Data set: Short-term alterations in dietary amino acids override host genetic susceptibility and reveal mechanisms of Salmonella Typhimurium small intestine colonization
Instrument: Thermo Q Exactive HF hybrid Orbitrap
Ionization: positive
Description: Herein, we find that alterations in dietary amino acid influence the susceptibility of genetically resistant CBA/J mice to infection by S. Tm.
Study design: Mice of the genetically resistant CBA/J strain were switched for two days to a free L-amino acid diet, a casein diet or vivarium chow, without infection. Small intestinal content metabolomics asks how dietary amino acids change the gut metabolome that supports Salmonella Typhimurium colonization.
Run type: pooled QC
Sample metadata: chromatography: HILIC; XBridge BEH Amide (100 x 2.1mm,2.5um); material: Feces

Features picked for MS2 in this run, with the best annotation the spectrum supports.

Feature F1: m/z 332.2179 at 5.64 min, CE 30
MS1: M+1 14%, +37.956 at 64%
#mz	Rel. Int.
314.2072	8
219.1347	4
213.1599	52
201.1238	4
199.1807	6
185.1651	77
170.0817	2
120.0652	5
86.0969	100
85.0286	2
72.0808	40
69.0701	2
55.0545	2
Likely formula C15H29N3O5 ([M+H]+, ion C15H30N3O5+).
Annotated peaks: 72.0808 = C4H10N+; 86.0969 = C5H12N+; 120.0652 = C4H10NO3+; 185.1651 = C10H21N2O+; 199.1807 = C11H23N2O+; 213.1599 = C11H21N2O2+; 219.1347 = C9H19N2O4+; 314.2072 = C15H28N3O4+ (loss of H2O)
Candidates for C15H29N3O5 [M+H]+, with the chance of each: Leu-Val-Thr, CC(C)CC(N)C(=O)NC(C(=O)NC(C(=O)O)C(C)O)C(C)C, p=9%; Ile-Val-Thr, CCC(C)C(N)C(=O)NC(C(=O)NC(C(=O)O)C(C)O)C(C)C, p=3%; none of these, p=88%

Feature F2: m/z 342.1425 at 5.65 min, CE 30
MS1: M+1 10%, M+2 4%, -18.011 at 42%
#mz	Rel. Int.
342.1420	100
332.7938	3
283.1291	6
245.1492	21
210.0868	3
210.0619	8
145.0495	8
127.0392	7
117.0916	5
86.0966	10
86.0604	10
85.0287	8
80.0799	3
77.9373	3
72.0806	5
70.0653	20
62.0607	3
Likely formula C13H25N3O5 ([M+K]+, ion C13H25KN3O5+). This ion alone may not settle the call.
Annotated peaks: 62.0607 = C2H8NO+; 70.0653 = C4H8N+; 72.0806 = C4H10N+; 85.0287 = C4H5O2+; 86.0604 = C4H8NO+; 86.0966 = C5H12N+; 117.0916 = C6H13O2+; 127.0392 = C6H7O3+; 145.0495 = C6H9O4+; 245.1492 = C11H21N2O4+ (loss of C2H4KNO); 342.1420 = C13H25KN3O5+ (precursor)

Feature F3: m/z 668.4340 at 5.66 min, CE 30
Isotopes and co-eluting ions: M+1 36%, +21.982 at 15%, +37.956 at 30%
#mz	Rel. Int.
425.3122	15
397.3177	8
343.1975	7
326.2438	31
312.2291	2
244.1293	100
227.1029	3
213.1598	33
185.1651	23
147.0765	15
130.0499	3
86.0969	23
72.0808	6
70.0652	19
Likely formula C32H57N7O8 ([M+H]+, ion C32H58N7O8+).
Annotated peaks: 70.0652 = C4H8N+; 72.0808 = C4H10N+; 86.0969 = C5H12N+; 147.0765 = C5H11N2O3+; 185.1651 = C10H21N2O+; 213.1598 = C11H21N2O2+; 244.1293 = C10H18N3O4+; 326.2438 = C17H32N3O3+; 343.1975 = C15H27N4O5+; 397.3177 = C21H41N4O3+

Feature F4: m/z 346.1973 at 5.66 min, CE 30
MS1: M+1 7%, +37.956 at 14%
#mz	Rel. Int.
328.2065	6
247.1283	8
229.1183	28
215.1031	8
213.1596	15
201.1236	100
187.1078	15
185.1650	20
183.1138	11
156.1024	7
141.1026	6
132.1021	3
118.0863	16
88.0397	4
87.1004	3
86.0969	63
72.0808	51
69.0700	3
Likely formula C15H27N3O6 ([M+H]+, ion C15H28N3O6+). Likely class: Polypeptides.
Annotated peaks: 72.0808 = C4H10N+; 86.0969 = C5H12N+; 88.0397 = C3H6NO2+; 118.0863 = C5H12NO2+; 141.1026 = C7H13N2O+; 156.1024 = C8H14NO2+; 183.1138 = C9H15N2O2+; 185.1650 = C10H21N2O+; 187.1078 = C8H15N2O3+; 201.1236 = C9H17N2O3+; 213.1596 = C11H21N2O2+; 215.1031 = C9H15N2O4+; 229.1183 = C10H17N2O4+; 247.1283 = C10H19N2O5+ (loss of C5H9NO)
Candidates for C15H27N3O6 [M+H]+, with the chance of each: Ile-Asp-Val, CCC(C)C(N)C(=O)NC(CC(=O)O)C(=O)NC(C(=O)O)C(C)C, p=48%; Leu-Asp-Val, CC(C)CC(N)C(=O)NC(CC(=O)O)C(=O)NC(C(=O)O)C(C)C, p=17%; none of these, p=35%

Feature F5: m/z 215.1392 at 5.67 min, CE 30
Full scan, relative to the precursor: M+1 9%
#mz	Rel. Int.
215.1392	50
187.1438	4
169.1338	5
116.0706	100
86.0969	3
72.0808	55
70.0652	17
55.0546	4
Level 2: Valylproline | C10H18N2O3 | [M+H]+ | CC(C)C(N)C(=O)N1CCCC1C(=O)O A positional isomer or stereoisomer could give the same spectrum.
Annotated peaks: 55.0546 = C4H7+; 70.0652 = C4H8N+ pyrrolinium (proline/pyrrolidine immonium); 72.0808 = C4H10N+ valine immonium; 86.0969 = C5H12N+; 116.0706 = C5H10NO2+ (*N1CCCC1C(=O)O); 215.1392 = C10H19N2O3+ (precursor)

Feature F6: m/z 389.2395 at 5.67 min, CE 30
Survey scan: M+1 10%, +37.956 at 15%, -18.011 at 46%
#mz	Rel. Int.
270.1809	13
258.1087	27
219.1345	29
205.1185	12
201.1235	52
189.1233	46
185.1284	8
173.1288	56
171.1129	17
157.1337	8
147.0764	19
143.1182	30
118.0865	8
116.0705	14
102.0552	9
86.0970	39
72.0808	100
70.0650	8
Likely formula C17H32N4O6 ([M+H]+, ion C17H33N4O6+).
Annotated peaks: 70.0650 = C4H8N+; 72.0808 = C4H10N+; 86.0970 = C5H12N+; 102.0552 = C4H8NO2+; 116.0705 = C5H10NO2+; 118.0865 = C5H12NO2+; 143.1182 = C7H15N2O+; 147.0764 = C5H11N2O3+; 157.1337 = C8H17N2O+; 171.1129 = C8H15N2O2+; 173.1288 = C8H17N2O2+; 185.1284 = C9H17N2O2+; 189.1233 = C8H17N2O3+; 201.1235 = C9H17N2O3+; 205.1185 = C8H17N2O4+; 219.1345 = C9H19N2O4+; 258.1087 = C10H16N3O5+; 270.1809 = C13H24N3O3+

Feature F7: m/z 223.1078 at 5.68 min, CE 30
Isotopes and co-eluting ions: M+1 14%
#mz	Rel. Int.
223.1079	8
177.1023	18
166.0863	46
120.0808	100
Neutral formula C11H14N2O3 ([M+H]+); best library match Glycyl-L-phenylalanine, SMILES c1(CC(NC(=O)CN)C(=O)O)ccccc1.
Annotated peaks: 120.0808 = C8H10N+ phenylalanine immonium; 166.0863 = C9H12NO2+ (*NC(Cc1ccccc1)C(=O)O); 177.1023 = C10H13N2O+ (loss of CH2O2); 223.1079 = C11H15N2O3+ (precursor)

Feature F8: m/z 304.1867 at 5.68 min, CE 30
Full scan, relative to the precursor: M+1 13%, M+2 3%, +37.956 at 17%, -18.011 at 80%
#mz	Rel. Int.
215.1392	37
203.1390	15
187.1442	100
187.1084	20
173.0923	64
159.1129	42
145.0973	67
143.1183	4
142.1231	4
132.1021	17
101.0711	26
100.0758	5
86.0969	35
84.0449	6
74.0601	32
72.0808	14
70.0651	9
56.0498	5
Likely formula C13H25N3O5 ([M+H]+, ion C13H26N3O5+).
Annotated peaks: 56.0498 = C3H6N+; 70.0651 = C4H8N+; 72.0808 = C4H10N+; 74.0601 = C3H8NO+; 84.0449 = C4H6NO+; 86.0969 = C5H12N+; 100.0758 = C5H10NO+; 101.0711 = C4H9N2O+; 132.1021 = C6H14NO2+; 142.1231 = C8H16NO+; 143.1183 = C7H15N2O+; 145.0973 = C6H13N2O2+; 159.1129 = C7H15N2O2+; 173.0923 = C7H13N2O3+; 187.1084 = C8H15N2O3+; 187.1442 = C9H19N2O2+; 203.1390 = C9H19N2O3+; 215.1392 = C10H19N2O3+ (loss of C3H7NO2)
Candidates for C13H25N3O5 [M+H]+, with the chance of each: Thr-Ala-Ile, CCC(C)C(NC(=O)C(C)NC(=O)C(N)C(C)O)C(=O)O, p=11%; none of these, p=89%

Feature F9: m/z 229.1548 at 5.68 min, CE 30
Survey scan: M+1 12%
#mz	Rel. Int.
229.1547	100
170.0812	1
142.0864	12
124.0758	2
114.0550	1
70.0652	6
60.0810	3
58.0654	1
Composition C11H21N2O3+; not identified further. Likely class: Carboxylic acids and derivatives.
Annotated peaks: 58.0654 = C3H8N+; 60.0810 = C3H10N+; 70.0652 = C4H8N+; 114.0550 = C5H8NO2+; 124.0758 = C7H10NO+; 142.0864 = C7H12NO2+ (loss of C4H9NO); 170.0812 = C8H12NO3+ (loss of C3H9N); 229.1547 = C11H21N2O3+ (precursor)

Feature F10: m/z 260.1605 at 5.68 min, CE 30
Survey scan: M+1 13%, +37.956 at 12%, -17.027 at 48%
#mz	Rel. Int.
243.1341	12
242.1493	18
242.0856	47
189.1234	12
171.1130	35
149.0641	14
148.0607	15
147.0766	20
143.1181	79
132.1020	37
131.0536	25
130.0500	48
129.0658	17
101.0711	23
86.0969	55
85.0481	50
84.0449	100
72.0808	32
Likely formula C11H21N3O4 ([M+H]+, ion C11H22N3O4+). Likely class: Carboxylic acids and derivatives.
Annotated peaks: 72.0808 = C4H10N+; 84.0449 = C4H6NO+; 86.0969 = C5H12N+; 101.0711 = C4H9N2O+; 129.0658 = C5H9N2O2+; 130.0500 = C5H8NO3+; 132.1020 = C6H14NO2+; 143.1181 = C7H15N2O+; 147.0766 = C5H11N2O3+; 148.0607 = C5H10NO4+; 171.1130 = C8H15N2O2+ (loss of C3H7NO2); 189.1234 = C8H17N2O3+ (loss of C3H5NO); 242.1493 = C11H20N3O3+ (loss of H2O); 243.1341 = C11H19N2O4+ (loss of NH3)

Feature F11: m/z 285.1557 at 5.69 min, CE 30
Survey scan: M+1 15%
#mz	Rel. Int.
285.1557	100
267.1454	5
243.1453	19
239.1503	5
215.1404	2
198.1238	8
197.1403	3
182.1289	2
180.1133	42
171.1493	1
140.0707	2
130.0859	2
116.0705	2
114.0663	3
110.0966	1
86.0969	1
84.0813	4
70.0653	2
Likely formula C12H20N4O4 ([M+H]+, ion C12H21N4O4+). Likely class: Carboxylic acids and derivatives.
Annotated peaks: 84.0813 = C5H10N+; 114.0663 = C4H8N3O+; 116.0705 = C5H10NO2+; 130.0859 = C6H12NO2+; 180.1133 = C9H14N3O+; 197.1403 = C9H17N4O+ (loss of C3H4O3); 198.1238 = C9H16N3O2+ (loss of C3H5NO2); 239.1503 = C11H19N4O2+ (loss of CH2O2); 243.1453 = C10H19N4O3+ (loss of C2H2O); 267.1454 = C12H19N4O3+ (loss of H2O); 285.1557 = C12H21N4O4+ (precursor)

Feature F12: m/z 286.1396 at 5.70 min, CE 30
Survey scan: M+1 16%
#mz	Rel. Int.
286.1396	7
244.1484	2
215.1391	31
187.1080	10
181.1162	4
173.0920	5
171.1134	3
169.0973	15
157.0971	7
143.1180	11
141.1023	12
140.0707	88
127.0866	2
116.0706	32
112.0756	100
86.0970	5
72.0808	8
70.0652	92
Likely formula C12H19N3O5 ([M+H]+, ion C12H20N3O5+). Likely class: Carboxylic acids and derivatives.
Annotated peaks: 70.0652 = C4H8N+; 72.0808 = C4H10N+; 86.0970 = C5H12N+; 112.0756 = C6H10NO+; 116.0706 = C5H10NO2+; 140.0707 = C7H10NO2+; 141.1023 = C7H13N2O+; 143.1180 = C7H15N2O+; 157.0971 = C7H13N2O2+; 169.0973 = C8H13N2O2+; 173.0920 = C7H13N2O3+; 187.1080 = C8H15N2O3+ (loss of C4H5NO2); 215.1391 = C10H19N2O3+ (loss of C2HNO2); 286.1396 = C12H20N3O5+ (precursor)
Candidates for C12H19N3O5 [M+H]+, with the chance of each: CC(=O)N1CCCC1C(=O)NC(CCC(N)=O)C(=O)O (in silico), p=15%; none of these, p=85%

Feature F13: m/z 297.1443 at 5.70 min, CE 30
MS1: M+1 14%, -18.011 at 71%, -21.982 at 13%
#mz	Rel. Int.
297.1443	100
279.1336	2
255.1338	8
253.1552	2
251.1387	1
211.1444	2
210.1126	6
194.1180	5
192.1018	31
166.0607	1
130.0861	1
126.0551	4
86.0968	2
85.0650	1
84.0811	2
Likely formula C14H20N2O5 ([M+H]+, ion C14H21N2O5+). Likely class: Carboxylic acids and derivatives.
Annotated peaks: 84.0811 = C5H10N+; 86.0968 = C5H12N+; 126.0551 = C6H8NO2+; 192.1018 = C11H14NO2+; 194.1180 = C11H16NO2+; 210.1126 = C11H16NO3+ (loss of C3H5NO2); 211.1444 = C11H19N2O2+ (loss of C3H2O3); 253.1552 = C13H21N2O3+ (loss of CO2); 255.1338 = C12H19N2O4+ (loss of C2H2O); 279.1336 = C14H19N2O4+ (loss of H2O); 297.1443 = C14H21N2O5+ (precursor)
Candidates for C14H20N2O5 [M+H]+, with the chance of each: CC(=O)NC(CCCCn1cc(O)c(=O)cc1C)C(=O)O (in silico), p=10%; CC(=O)NC(CCCCn1ccc(=O)c(O)c1C)C(=O)O (in silico), p=5%; CC(=O)NC(CCCCNCC(=O)c1ccco1)C(=O)O (in silico), p=3%; none of these, p=82%

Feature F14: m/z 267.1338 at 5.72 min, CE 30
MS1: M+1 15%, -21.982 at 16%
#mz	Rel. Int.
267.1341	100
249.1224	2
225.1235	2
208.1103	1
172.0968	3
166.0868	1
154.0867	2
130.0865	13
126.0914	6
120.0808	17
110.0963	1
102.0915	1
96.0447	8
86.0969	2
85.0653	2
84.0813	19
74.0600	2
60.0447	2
Likely formula C13H18N2O4 ([M+H]+, ion C13H19N2O4+). Likely class: Carboxylic acids and derivatives.
Annotated peaks: 60.0447 = C2H6NO+; 74.0600 = C3H8NO+; 84.0813 = C5H10N+; 85.0653 = C5H9O+; 86.0969 = C5H12N+; 96.0447 = C5H6NO+; 102.0915 = C5H12NO+; 110.0963 = C7H12N+; 120.0808 = C8H10N+; 126.0914 = C7H12NO+; 130.0865 = C6H12NO2+; 154.0867 = C8H12NO2+; 166.0868 = C9H12NO2+; 172.0968 = C8H14NO3+ (loss of C5H5NO); 225.1235 = C11H17N2O3+ (loss of C2H2O); 267.1341 = C13H19N2O4+ (precursor)
Candidates for C13H18N2O4 [M+H]+, with the chance of each: CC(=O)NC(CCCCn1ccc(=O)cc1)C(=O)O (in silico), p=12%; CC(=O)NC(CCCC[n+]1cccc(O)c1)C(=O)[O-] (in silico), p=3%; none of these, p=85%

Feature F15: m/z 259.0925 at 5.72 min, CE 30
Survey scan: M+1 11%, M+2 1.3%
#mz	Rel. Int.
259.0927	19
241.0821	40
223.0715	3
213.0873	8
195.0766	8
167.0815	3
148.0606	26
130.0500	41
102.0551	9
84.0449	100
Composition C10H15N2O6+; not identified further. Likely class: Carboxylic acids and derivatives.
Annotated peaks: 84.0449 = C4H6NO+; 102.0551 = C4H8NO2+; 130.0500 = C5H8NO3+; 148.0606 = C5H10NO4+; 195.0766 = C9H11N2O3+ (loss of CH2O2 + H2O); 213.0873 = C9H13N2O4+ (loss of CH2O2); 241.0821 = C10H13N2O5+ (loss of H2O); 259.0927 = C10H15N2O6+ (precursor)

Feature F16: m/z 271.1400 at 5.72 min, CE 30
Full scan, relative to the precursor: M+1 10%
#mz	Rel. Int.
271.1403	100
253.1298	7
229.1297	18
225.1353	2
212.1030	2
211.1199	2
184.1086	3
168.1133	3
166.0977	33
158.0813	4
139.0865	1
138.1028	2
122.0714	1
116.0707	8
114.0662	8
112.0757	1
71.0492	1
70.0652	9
Likely formula C11H18N4O4 ([M+H]+, ion C11H19N4O4+). Likely class: Carboxylic acids and derivatives.
Annotated peaks: 70.0652 = C4H8N+; 114.0662 = C4H8N3O+; 116.0707 = C5H10NO2+; 122.0714 = C6H8N3+; 138.1028 = C7H12N3+; 139.0865 = C7H11N2O+; 158.0813 = C7H12NO3+; 166.0977 = C8H12N3O+; 168.1133 = C8H14N3O+; 184.1086 = C8H14N3O2+ (loss of C3H5NO2); 211.1199 = C9H15N4O2+ (loss of C2H4O2); 212.1030 = C9H14N3O3+ (loss of C2H5NO); 225.1353 = C10H17N4O2+ (loss of CH2O2); 229.1297 = C9H17N4O3+ (loss of C2H2O); 253.1298 = C11H17N4O3+ (loss of H2O); 271.1403 = C11H19N4O4+ (precursor)
Candidates for C11H18N4O4 [M+H]+, with the chance of each: CC(=O)NC(CCCN=C1NC(=O)C(C)N1)C(=O)O (in silico), p=20%; none of these, p=80%

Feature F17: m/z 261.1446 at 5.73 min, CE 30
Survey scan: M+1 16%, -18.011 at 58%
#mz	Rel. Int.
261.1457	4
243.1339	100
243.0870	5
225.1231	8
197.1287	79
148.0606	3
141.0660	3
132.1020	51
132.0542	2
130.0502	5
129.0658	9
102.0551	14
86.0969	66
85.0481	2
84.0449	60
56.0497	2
Likely formula C11H20N2O5 ([M+H]+, ion C11H21N2O5+). Likely class: Carboxylic acids and derivatives.
Annotated peaks: 84.0449 = C4H6NO+; 86.0969 = C5H12N+; 102.0551 = C4H8NO2+; 129.0658 = C5H9N2O2+; 130.0502 = C5H8NO3+; 132.1020 = C6H14NO2+; 197.1287 = C10H17N2O2+ (loss of CH2O2 + H2O); 225.1231 = C11H17N2O3+ (loss of 2 H2O); 243.1339 = C11H19N2O4+ (loss of H2O); 261.1457 = C11H21N2O5+ (precursor)
Candidates for C11H20N2O5 [M+H]+, with the chance of each: glutamylisoleucine, CCC(C)C(NC(=O)C(N)CCC(=O)O)C(=O)O, p=28%; Glu-Leu, CC(C)CC(NC(=O)C(N)CCC(=O)O)C(=O)O, p=3%; gamma-Glu-Ile, CCC(C)C(NC(=O)CCC(N)C(=O)O)C(=O)O, p=3%; none of these, p=66%

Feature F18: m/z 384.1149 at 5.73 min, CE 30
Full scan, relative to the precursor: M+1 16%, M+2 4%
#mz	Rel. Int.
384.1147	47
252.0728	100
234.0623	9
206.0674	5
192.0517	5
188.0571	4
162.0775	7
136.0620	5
Neutral formula C14H17N5O8 ([M+H]+); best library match S-N6-succinyladenosine, SMILES O=C(O)CC(Nc1ncnc2c1ncn2C1OC(CO)C(O)C1O)C(=O)O. (Nucleosides, nucleotides, and analogues / Purine nucleosides).
Annotated peaks: 136.0620 = C5H6N5+ protonated adenine; 162.0775 = C7H8N5+; 188.0571 = C8H6N5O+; 192.0517 = C7H6N5O2+; 206.0674 = C8H8N5O2+; 234.0623 = C9H8N5O3+; 252.0728 = C9H10N5O4+ (*n1cnc2c(NC(CC(=O)O)C(=O)O)ncnc21); 384.1147 = C14H18N5O8+ (precursor)

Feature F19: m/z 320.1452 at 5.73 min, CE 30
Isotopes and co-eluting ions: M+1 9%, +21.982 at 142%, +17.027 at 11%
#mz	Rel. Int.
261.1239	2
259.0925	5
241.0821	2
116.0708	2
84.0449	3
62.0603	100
Likely formula C12H21N3O7 ([M+H]+, ion C12H22N3O7+).
Annotated peaks: 62.0603 = C2H8NO+; 259.0925 = C10H15N2O6+ (loss of C2H7NO)

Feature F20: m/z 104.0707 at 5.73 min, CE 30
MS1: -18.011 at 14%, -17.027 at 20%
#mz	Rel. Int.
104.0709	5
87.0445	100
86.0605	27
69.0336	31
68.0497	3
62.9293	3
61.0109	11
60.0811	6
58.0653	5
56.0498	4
Composition C4H10NO2+; not identified further.
Annotated peaks: 56.0498 = C3H6N+ (loss of CH4O2); 58.0653 = C3H8N+ (loss of CH2O2); 60.0811 = C3H10N+ (loss of CO2); 69.0336 = C4H5O+ (loss of H2O + NH3); 86.0605 = C4H8NO+ (loss of H2O); 87.0445 = C4H7O2+ (loss of NH3); 104.0709 = C4H10NO2+ (precursor)

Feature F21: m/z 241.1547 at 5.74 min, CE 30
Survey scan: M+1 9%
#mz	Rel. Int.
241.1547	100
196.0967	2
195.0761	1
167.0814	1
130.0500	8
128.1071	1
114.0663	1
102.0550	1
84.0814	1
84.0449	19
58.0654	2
Composition C12H21N2O3+; not identified further.
Annotated peaks: 58.0654 = C3H8N+; 84.0449 = C4H6NO+; 84.0814 = C5H10N+; 128.1071 = C7H14NO+; 130.0500 = C5H8NO3+; 196.0967 = C10H14NO3+ (loss of C2H7N); 241.1547 = C12H21N2O3+ (precursor)

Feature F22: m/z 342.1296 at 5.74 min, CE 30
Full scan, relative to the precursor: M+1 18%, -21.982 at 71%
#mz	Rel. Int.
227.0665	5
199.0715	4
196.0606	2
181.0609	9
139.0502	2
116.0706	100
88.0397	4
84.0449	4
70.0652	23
Likely formula C14H19N3O7 ([M+H]+, ion C14H20N3O7+).
Annotated peaks: 70.0652 = C4H8N+; 116.0706 = C5H10NO2+; 181.0609 = C8H9N2O3+; 227.0665 = C9H11N2O5+
Candidates, with the chance of each: O=C(O)CC(NC(=O)C1CCC(=O)N1)C(=O)N1CCCC1C(=O)O as [M+H]+ (in silico), p=21%; Glu-Asp-Pro, NC(CCC(=O)O)C(=O)NC(CC(=O)O)C(=O)N1CCCC1C(=O)O as [M+H-H2O]+, p=3%; none of these, p=76%

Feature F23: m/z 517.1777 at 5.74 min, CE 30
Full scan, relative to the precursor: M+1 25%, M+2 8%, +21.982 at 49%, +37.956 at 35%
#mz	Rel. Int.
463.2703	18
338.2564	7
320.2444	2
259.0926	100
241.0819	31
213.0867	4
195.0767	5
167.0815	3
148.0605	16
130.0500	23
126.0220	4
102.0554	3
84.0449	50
Composition C20H29N4O12+; not identified further. Likely class: Carboxylic acids and derivatives.
Annotated peaks: 84.0449 = C4H6NO+; 130.0500 = C5H8NO3+; 148.0605 = C5H10NO4+; 195.0767 = C9H11N2O3+; 213.0867 = C9H13N2O4+; 241.0819 = C10H13N2O5+; 259.0926 = C10H15N2O6+

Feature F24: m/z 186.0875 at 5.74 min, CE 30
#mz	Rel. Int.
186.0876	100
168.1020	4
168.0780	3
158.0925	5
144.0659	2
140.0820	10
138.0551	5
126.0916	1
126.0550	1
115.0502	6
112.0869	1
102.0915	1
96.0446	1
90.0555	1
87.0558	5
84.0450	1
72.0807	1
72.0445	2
Composition C7H12N3O3+; not identified further.
Annotated peaks: 72.0445 = C3H6NO+; 72.0807 = C4H10N+; 84.0450 = C4H6NO+; 87.0558 = C3H7N2O+ (loss of C4H5NO2); 90.0555 = C3H8NO2+ (loss of C4H4N2O); 96.0446 = C5H6NO+ (loss of C2H6N2O2); 102.0915 = C5H12NO+ (loss of C2N2O2); 112.0869 = C5H10N3+ (loss of C2H2O3); 115.0502 = C4H7N2O2+ (loss of C3H5NO); 126.0550 = C6H8NO2+ (loss of CH4N2O); 140.0820 = C6H10N3O+ (loss of CH2O2); 144.0659 = C6H10NO3+ (loss of CH2N2); 158.0925 = C6H12N3O2+ (loss of CO); 186.0876 = C7H12N3O3+ (precursor)

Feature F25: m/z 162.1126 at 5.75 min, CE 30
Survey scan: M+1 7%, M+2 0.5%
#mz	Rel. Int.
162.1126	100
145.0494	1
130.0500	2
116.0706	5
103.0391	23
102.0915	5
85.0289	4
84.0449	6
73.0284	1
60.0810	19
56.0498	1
Composition C7H16NO3+; not identified further. Likely class: Organonitrogen compounds.
Annotated peaks: 60.0810 = C3H10N+; 84.0449 = C4H6NO+ (loss of C3H10O2); 85.0289 = C4H5O2+ (loss of C3H11NO); 102.0915 = C5H12NO+ (loss of C2H4O2); 103.0391 = C4H7O3+ (loss of C3H9N); 116.0706 = C5H10NO2+ (loss of C2H6O); 162.1126 = C7H16NO3+ (precursor)

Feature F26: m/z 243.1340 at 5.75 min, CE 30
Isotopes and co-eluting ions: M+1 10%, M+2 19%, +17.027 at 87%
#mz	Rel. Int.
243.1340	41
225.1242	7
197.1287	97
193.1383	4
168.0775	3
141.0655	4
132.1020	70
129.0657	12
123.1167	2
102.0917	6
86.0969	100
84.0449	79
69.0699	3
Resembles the [M+H]+ spectrum of Pyroglutamylvaline (CC(C)C(NC(=O)C1CCC(=O)N1)C(=O)O, m/z 229.1183); the precursor differs by +CH2. So [M+H]+ of C11H18N2O4. Probably one more CH2 (methylated form or homolog); the site is not known. The link is tentative.
Annotated peaks: 69.0699 = C5H9+; 84.0449 = C4H6NO+; 86.0969 = C5H12N+; 129.0657 = C5H9N2O2+; 132.1020 = C6H14NO2+; 197.1287 = C10H17N2O2+ (loss of CH2O2); 225.1242 = C11H17N2O3+ (loss of H2O); 243.1340 = C11H19N2O4+ (precursor)

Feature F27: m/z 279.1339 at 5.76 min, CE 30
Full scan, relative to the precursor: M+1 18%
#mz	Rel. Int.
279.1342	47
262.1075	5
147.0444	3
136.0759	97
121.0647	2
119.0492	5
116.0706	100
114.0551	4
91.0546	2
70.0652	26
Level 2: tyrosyl-proline | C14H18N2O4 | [M+H]+ | C1CCN(C(=O)C(N)Cc2ccc(O)cc2)C1C(=O)O Stereochemistry is not determined. Class: Carboxylic acids and derivatives.
Annotated peaks: 70.0652 = C4H8N+ pyrrolinium (proline/pyrrolidine immonium); 91.0546 = C7H7+ benzyl/tropylium; 114.0551 = C5H8NO2+ (*N1CCCC1C(=O)O); 116.0706 = C5H10NO2+ (*N1CCCC1C(=O)O); 119.0492 = C8H7O+; 121.0647 = C8H9O+; 136.0759 = C8H10NO+ tyrosine immonium; 147.0444 = C9H7O2+; 262.1075 = C14H16NO4+ (loss of NH3); 279.1342 = C14H19N2O4+ (precursor)

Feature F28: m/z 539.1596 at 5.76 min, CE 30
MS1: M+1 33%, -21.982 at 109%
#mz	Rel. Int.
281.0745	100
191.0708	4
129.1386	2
Composition C20H28N4NaO12+; not identified further. This ion alone may not settle the call.
Annotated peaks: 281.0745 = C10H14N2NaO6+

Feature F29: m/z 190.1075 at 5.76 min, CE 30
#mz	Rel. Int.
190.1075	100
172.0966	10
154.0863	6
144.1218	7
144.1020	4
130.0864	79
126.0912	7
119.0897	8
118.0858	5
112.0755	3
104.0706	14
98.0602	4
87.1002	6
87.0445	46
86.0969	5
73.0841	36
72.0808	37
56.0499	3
Composition C8H16NO4+; not identified further.
Annotated peaks: 56.0499 = C3H6N+; 72.0808 = C4H10N+; 86.0969 = C5H12N+; 87.0445 = C4H7O2+; 98.0602 = C5H8NO+ (loss of C3H8O3); 104.0706 = C4H10NO2+ (loss of C4H6O2); 112.0755 = C6H10NO+ (loss of C2H6O3); 118.0858 = C5H12NO2+ (loss of C3H4O2); 126.0912 = C7H12NO+ (loss of CH2O2 + H2O); 130.0864 = C6H12NO2+ (loss of C2H4O2); 144.1020 = C7H14NO2+ (loss of CH2O2); 154.0863 = C8H12NO2+ (loss of 2 H2O); 172.0966 = C8H14NO3+ (loss of H2O); 190.1075 = C8H16NO4+ (precursor)
